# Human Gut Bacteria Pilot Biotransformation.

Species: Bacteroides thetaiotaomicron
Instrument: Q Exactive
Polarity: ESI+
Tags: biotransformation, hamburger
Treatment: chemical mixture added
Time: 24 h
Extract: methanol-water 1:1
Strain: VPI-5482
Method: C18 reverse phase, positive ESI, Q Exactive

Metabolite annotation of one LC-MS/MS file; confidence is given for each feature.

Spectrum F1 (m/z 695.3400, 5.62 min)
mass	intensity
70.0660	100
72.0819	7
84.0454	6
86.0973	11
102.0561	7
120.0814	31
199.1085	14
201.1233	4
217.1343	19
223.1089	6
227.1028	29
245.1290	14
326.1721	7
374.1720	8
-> Ion C35H47N6O9+, likely [M+H]+ of C35H46N6O9; structure open.
Ranked candidates for C35H46N6O9 [M+H]+: CC(C)C(NC(=O)C(CCC(=O)O)NC(=O)C1CCCN1C(=O)C(N)Cc1ccccc1)C(=O)NC(Cc1ccccc1)C(=O)NCC(=O)O (in silico), p=0.20; none of these, p=0.80
Peak assignments: 70.0660 C4H8N+; 72.0819 C4H10N+; 84.0454 C4H6NO+; 86.0973 C5H12N+; 102.0561 C4H8NO2+; 120.0814 C8H10N+; 199.1085 C9H15N2O3+; 201.1233 C9H17N2O3+; 217.1343 C13H17N2O+; 223.1089 C11H15N2O3+; 227.1028 C10H15N2O4+; 245.1290 C14H17N2O2+; 326.1721 C15H24N3O5+; 374.1720 C19H24N3O5+

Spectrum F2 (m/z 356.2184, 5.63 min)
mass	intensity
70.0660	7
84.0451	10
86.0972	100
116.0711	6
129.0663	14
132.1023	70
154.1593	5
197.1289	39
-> Composition C17H30N3O5+; not identified further.
Peak assignments: 70.0660 C4H8N+; 84.0451 C4H6NO+; 86.0972 C5H12N+; 116.0711 C5H10NO2+; 129.0663 C5H9N2O2+; 132.1023 C6H14NO2+; 154.1593 C10H20N+; 197.1289 C10H17N2O2+

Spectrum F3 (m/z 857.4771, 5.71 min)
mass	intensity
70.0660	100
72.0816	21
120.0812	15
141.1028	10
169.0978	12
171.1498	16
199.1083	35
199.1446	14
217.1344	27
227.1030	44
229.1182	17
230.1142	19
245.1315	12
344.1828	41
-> Composition C42H65N8O11+; not identified further.
Peak assignments: 70.0660 C4H8N+; 72.0816 C4H10N+; 120.0812 C8H10N+; 141.1028 C7H13N2O+; 169.0978 C8H13N2O2+; 171.1498 C9H19N2O+; 199.1083 C9H15N2O3+; 199.1446 C10H19N2O2+; 217.1344 C13H17N2O+; 227.1030 C10H15N2O4+; 229.1182 C10H17N2O4+; 230.1142 C9H16N3O4+

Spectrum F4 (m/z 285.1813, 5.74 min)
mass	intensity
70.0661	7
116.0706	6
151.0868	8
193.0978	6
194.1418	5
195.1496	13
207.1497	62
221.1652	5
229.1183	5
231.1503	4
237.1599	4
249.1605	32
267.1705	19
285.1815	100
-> Ion C14H25N2O4+, likely [M+H]+ of C14H24N2O4; structure open. Likely class: Diazines.
Peak assignments: 70.0661 C4H8N+; 116.0706 C5H10NO2+; 151.0868 C8H11N2O+; 195.1496 C11H19N2O+; 207.1497 C12H19N2O+; 221.1652 C13H21N2O+; 229.1183 C10H17N2O4+; 231.1503 C14H19N2O+; 237.1599 C13H21N2O2+; 249.1605 C14H21N2O2+; 267.1705 C14H23N2O3+; 285.1815 C14H25N2O4+ precursor

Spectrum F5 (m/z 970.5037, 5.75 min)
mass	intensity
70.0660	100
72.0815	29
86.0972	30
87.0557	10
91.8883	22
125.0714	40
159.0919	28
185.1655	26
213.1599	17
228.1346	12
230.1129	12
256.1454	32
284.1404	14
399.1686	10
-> Ion C45H68N11O13+, likely [M+H]+ of C45H67N11O13; structure open.
Peak assignments: 70.0660 C4H8N+; 72.0815 C4H10N+; 86.0972 C5H12N+; 87.0557 C3H7N2O+; 125.0714 C6H9N2O+; 159.0919 C10H11N2+; 185.1655 C10H21N2O+; 213.1599 C11H21N2O2+; 228.1346 C10H18N3O3+; 230.1129 C7H14N6O3+•; 256.1454 C15H18N3O+; 284.1404 C16H18N3O2+

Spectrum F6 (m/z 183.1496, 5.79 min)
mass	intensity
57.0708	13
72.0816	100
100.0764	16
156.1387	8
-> Composition C10H19N2O+; not identified further.
Peak assignments: 57.0708 C4H9+; 72.0816 C4H10N+; 100.0764 C5H10NO+; 156.1387 C9H18NO+

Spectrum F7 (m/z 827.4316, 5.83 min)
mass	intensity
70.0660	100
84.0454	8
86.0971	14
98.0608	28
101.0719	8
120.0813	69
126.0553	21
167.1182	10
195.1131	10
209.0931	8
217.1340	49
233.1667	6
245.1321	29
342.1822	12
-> Ion C40H59N8O11+, likely [M+H]+ of C40H58N8O11; structure open.
Peak assignments: 70.0660 C4H8N+; 84.0454 C4H6NO+; 86.0971 C5H12N+; 98.0608 C5H8NO+; 101.0719 C4H9N2O+; 120.0813 C8H10N+; 126.0553 C6H8NO2+; 167.1182 C9H15N2O+; 195.1131 C10H15N2O2+; 209.0931 C10H13N2O3+; 217.1340 C13H17N2O+; 342.1822 C19H24N3O3+

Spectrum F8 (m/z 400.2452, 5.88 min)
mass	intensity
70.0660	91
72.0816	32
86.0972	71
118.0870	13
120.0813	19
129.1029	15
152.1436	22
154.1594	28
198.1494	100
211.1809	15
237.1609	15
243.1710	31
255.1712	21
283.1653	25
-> C19H34N3O6+ fits the precursor and fragments; [M+H]+ of C19H33N3O6. Structure not assigned.
Peak assignments: 70.0660 C4H8N+; 72.0816 C4H10N+; 86.0972 C5H12N+; 118.0870 C5H12NO2+; 120.0813 C8H10N+; 129.1029 C6H13N2O+; 152.1436 C10H18N+; 154.1594 C10H20N+; 198.1494 C11H20NO2+; 211.1809 C12H23N2O+; 237.1609 C13H21N2O2+; 243.1710 C12H23N2O3+; 255.1712 C13H23N2O3+; 283.1653 C14H23N2O4+
